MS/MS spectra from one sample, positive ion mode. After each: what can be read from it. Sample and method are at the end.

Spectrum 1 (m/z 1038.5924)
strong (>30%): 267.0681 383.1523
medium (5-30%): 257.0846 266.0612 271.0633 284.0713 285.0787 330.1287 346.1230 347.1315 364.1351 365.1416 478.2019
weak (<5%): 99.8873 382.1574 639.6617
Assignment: Unknown. It comes off at 7.8 min.

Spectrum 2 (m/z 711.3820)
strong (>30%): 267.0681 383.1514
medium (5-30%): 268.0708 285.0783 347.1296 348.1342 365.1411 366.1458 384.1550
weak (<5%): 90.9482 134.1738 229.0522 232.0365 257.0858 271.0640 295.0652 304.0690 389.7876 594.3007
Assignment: Not annotated. It comes off at 7.8 min.

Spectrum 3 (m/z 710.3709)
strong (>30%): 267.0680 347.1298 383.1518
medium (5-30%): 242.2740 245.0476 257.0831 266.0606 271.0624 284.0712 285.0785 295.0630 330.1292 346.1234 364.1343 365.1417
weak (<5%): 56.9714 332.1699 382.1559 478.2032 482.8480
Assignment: Unassigned. It comes off at 7.8 min.

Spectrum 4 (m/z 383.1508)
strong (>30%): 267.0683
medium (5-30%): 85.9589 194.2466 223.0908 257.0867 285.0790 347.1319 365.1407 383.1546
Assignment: No annotation. It comes off at 7.9 min.

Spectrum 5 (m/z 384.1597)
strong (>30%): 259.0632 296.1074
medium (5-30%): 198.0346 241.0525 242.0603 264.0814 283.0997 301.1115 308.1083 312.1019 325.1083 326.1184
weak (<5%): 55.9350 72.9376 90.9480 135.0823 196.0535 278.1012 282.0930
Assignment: The ion is best explained as C25H22NO3+. It comes off at 8.0 min.
Fragment ions: 326.1184: C22H16NO2+ loss of C3H6O; 312.1019: C21H14NO2+ loss of C4H8O; 308.1083: C22H14NO+ loss of C3H8O2; 296.1074: C21H14NO+ loss of C4H8O2; 283.0997: C20H13NO+•; 259.0632: C17H9NO2+•

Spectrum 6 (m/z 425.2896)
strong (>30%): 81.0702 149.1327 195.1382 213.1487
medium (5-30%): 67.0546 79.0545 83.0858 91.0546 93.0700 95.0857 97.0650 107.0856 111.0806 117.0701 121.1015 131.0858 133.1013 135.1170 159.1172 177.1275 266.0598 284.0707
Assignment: Composition C24H41O6+; not identified further. (p = 0.97). It comes off at 8.2 min.
Fragment ions: 213.1487: C12H21O3+; 195.1382: C12H19O2+; 177.1275: C12H17O+; 159.1172: C12H15+; 149.1327: C11H17+; 135.1170: C10H15+; 133.1013: C10H13+; 131.0858: C10H11+; 121.1015: C9H13+; 117.0701: C9H9+; 111.0806: C7H11O+; 107.0856: C8H11+; 97.0650: C6H9O+; 95.0857: C7H11+; 93.0700: C7H9+; 91.0546: C7H7+; 83.0858: C6H11+; 81.0702: C6H9+; 79.0545: C6H7+; 67.0546: C5H7+

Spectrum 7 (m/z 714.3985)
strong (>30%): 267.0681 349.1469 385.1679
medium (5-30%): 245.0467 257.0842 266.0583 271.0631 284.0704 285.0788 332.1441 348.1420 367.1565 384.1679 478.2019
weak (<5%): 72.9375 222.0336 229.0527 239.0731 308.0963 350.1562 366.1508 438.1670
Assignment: Unknown. It comes off at 8.2 min.

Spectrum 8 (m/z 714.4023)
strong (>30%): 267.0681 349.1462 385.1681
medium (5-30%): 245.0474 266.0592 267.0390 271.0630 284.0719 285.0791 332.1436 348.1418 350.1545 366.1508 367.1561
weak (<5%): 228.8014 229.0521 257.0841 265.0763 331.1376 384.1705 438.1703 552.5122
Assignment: Not annotated. It comes off at 8.2 min.

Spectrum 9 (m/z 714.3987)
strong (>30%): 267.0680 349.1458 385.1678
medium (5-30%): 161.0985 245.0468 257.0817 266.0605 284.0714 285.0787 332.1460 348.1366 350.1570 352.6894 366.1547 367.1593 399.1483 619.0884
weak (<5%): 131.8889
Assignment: Unknown. It comes off at 8.2 min.

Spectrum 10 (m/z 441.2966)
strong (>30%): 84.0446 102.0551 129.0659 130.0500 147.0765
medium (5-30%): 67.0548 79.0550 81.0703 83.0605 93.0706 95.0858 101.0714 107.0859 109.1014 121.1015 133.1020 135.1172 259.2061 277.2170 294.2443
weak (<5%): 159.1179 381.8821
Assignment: Likely formula C23H40N2O6 ([M+H]+, ion C23H41N2O6+). (p = 0.91). It comes off at 8.3 min.
Fragment ions: 277.2170: C18H29O2+ loss of C5H12N2O4; 259.2061: C18H27O+ loss of C5H14N2O5; 159.1179: C12H15+; 147.0765: C5H11N2O3+; 135.1172: C10H15+; 133.1020: C10H13+; 130.0500: C5H8NO3+; 129.0659: C5H9N2O2+; 121.1015: C9H13+; 109.1014: C8H13+; 107.0859: C8H11+; 102.0551: C4H8NO2+; 101.0714: C4H9N2O+; 95.0858: C7H11+; 93.0706: C7H9+; 84.0446: C4H6NO+; 83.0605: C4H7N2+; 81.0703: C6H9+; 79.0550: C6H7+; 67.0548: C5H7+

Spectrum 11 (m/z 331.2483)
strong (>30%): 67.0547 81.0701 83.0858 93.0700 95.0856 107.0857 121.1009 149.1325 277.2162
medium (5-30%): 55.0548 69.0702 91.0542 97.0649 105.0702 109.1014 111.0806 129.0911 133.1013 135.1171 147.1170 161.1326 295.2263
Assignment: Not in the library, but it fragments like FA 18:2;O offset by +34.0055 = +H2O2. (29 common, 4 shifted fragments) That gives C18H34O5 ([M+H]+). The scaffold is a hypothesis. It comes off at 8.6 min.
Fragment ions: 295.2263: C18H31O3+ loss of 2 H2O; 277.2162: C18H29O2+ loss of 3 H2O; 161.1326: C12H17+ loss of C6H18O5; 149.1325: C11H17+ loss of C7H18O5; 147.1170: C11H15+ loss of C7H20O5; 135.1171: C10H15+ loss of C8H20O5; 133.1013: C10H13+ loss of C8H22O5; 129.0911: C7H13O2+; 121.1009: C9H13+; 111.0806: C7H11O+; 109.1014: C8H13+; 107.0857: C8H11+; 105.0702: C8H9+; 97.0649: C6H9O+; 95.0856: C7H11+; 93.0700: C7H9+; 91.0542: C7H7+; 83.0858: C6H11+; 81.0701: C6H9+; 69.0702: C5H9+; 67.0547: C5H7+; 55.0548: C4H7+

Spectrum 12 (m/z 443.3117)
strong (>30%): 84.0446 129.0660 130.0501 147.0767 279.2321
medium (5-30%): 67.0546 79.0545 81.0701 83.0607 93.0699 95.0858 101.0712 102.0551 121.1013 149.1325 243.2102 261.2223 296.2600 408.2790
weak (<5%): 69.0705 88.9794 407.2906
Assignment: Likely formula C23H42N2O6 ([M+H]+, ion C23H43N2O6+). (p = 0.94). It comes off at 8.9 min.
Fragment ions: 407.2906: C23H39N2O4+ loss of 2 H2O; 279.2321: C18H31O2+ loss of C5H12N2O4; 261.2223: C18H29O+ loss of C5H14N2O5; 243.2102: C18H27+; 149.1325: C11H17+; 147.0767: C5H11N2O3+; 130.0501: C5H8NO3+; 129.0660: C5H9N2O2+; 121.1013: C9H13+; 102.0551: C4H8NO2+; 101.0712: C4H9N2O+; 95.0858: C7H11+; 93.0699: C7H9+; 84.0446: C4H6NO+; 83.0607: C4H7N2+; 81.0701: C6H9+; 79.0545: C6H7+; 69.0705: C5H9+; 67.0546: C5H7+

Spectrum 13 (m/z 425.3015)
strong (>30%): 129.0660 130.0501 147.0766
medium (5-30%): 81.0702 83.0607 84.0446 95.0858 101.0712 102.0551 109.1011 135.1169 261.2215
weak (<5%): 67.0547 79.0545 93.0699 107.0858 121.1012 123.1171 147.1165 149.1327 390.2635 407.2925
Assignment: Likely formula C23H40N2O5 ([M+H]+, ion C23H41N2O5+). (p = 0.90). It comes off at 9.6 min.
Fragment ions: 261.2215: C18H29O+ loss of C5H12N2O4; 147.0766: C5H11N2O3+; 135.1169: C10H15+; 130.0501: C5H8NO3+; 129.0660: C5H9N2O2+; 121.1012: C9H13+; 109.1011: C8H13+; 102.0551: C4H8NO2+; 101.0712: C4H9N2O+; 95.0858: C7H11+; 84.0446: C4H6NO+; 83.0607: C4H7N2+; 81.0702: C6H9+

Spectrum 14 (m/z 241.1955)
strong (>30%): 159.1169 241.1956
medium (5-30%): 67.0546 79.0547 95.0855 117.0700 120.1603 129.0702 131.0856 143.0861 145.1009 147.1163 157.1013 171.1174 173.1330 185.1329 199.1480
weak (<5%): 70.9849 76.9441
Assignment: Composition C18H25+; not identified further. (p = 1.00). It comes off at 9.9 min.
Fragment ions: 241.1956: C18H25+ (precursor); 199.1480: C15H19+ loss of C3H6; 185.1329: C14H17+ loss of C4H8; 173.1330: C13H17+ loss of C5H8; 171.1174: C13H15+ loss of C5H10; 159.1169: C12H15+ loss of C6H10; 157.1013: C12H13+ loss of C6H12; 147.1163: C11H15+ loss of C7H10; 145.1009: C11H13+ loss of C7H12; 143.0861: C11H11+ loss of C7H14; 131.0856: C10H11+ loss of C8H14; 129.0702: C10H9+ loss of C8H16; 117.0700: C9H9+ loss of C9H16; 95.0855: C7H11+ loss of C11H14; 79.0547: C6H7+ loss of C12H18; 67.0546: C5H7+ loss of C13H18

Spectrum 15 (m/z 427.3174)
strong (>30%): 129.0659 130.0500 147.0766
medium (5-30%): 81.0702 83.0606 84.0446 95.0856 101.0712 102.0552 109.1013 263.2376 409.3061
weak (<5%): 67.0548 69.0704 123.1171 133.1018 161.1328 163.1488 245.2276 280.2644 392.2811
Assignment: Likely formula C23H42N2O5 ([M+H]+, ion C23H43N2O5+). (p = 0.95). It comes off at 10.2 min.
Fragment ions: 409.3061: C23H41N2O4+ loss of H2O; 263.2376: C18H31O+ loss of C5H12N2O4; 147.0766: C5H11N2O3+; 130.0500: C5H8NO3+; 129.0659: C5H9N2O2+; 109.1013: C8H13+; 102.0552: C4H8NO2+; 101.0712: C4H9N2O+; 95.0856: C7H11+; 84.0446: C4H6NO+; 83.0606: C4H7N2+; 81.0702: C6H9+

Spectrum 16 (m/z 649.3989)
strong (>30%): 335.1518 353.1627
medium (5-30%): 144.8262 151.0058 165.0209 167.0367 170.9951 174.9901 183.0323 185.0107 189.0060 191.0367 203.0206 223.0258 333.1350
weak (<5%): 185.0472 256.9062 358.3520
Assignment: No annotation. It comes off at 11.0 min.

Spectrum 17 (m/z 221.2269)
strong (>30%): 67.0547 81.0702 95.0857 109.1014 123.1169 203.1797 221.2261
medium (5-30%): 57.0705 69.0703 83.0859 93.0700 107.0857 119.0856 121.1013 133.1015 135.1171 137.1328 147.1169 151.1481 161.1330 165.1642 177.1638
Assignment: Composition C16H29+; not identified further. (p = 1.00). It comes off at 11.2 min.
Fragment ions: 221.2261: C16H29+ (precursor); 177.1638: C13H21+ loss of C3H8; 165.1642: C12H21+ loss of C4H8; 151.1481: C11H19+ loss of C5H10; 137.1328: C10H17+ loss of C6H12; 135.1171: C10H15+ loss of C6H14; 123.1169: C9H15+ loss of C7H14; 121.1013: C9H13+ loss of C7H16; 109.1014: C8H13+ loss of C8H16; 107.0857: C8H11+ loss of C8H18; 95.0857: C7H11+ loss of C9H18; 93.0700: C7H9+ loss of C9H20; 83.0859: C6H11+ loss of C10H18; 81.0702: C6H9+ loss of C10H20; 69.0703: C5H9+ loss of C11H20; 67.0547: C5H7+ loss of C11H22; 57.0705: C4H9+ loss of C12H20

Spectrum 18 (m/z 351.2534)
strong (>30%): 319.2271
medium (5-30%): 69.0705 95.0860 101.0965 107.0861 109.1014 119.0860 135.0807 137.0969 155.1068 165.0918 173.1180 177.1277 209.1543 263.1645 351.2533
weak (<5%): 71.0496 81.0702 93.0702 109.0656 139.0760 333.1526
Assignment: Composition C21H35O4+; not identified further. (p = 1.00). It comes off at 11.3 min.
Fragment ions: 351.2533: C21H35O4+ (precursor); 319.2271: C20H31O3+ loss of CH4O; 263.1645: C16H23O3+ loss of C5H12O; 209.1543: C13H21O2+ loss of C8H14O2; 177.1277: C12H17O+ loss of C9H18O3; 173.1180: C9H17O3+ loss of C12H18O; 165.0918: C10H13O2+ loss of C11H22O2; 155.1068: C9H15O2+ loss of C12H20O2; 137.0969: C9H13O+; 135.0807: C9H11O+; 119.0860: C9H11+; 109.1014: C8H13+; 109.0656: C7H9O+; 107.0861: C8H11+; 101.0965: C6H13O+; 95.0860: C7H11+; 93.0702: C7H9+; 69.0705: C5H9+

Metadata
Mass spectrometer: Q Exactive
Run details: material: Lettuce; extract: methanol-water 1:1; method: reverse phase C18, positive ESI, Q Exactive
Study: Burger ingredients common human diet
Keywords: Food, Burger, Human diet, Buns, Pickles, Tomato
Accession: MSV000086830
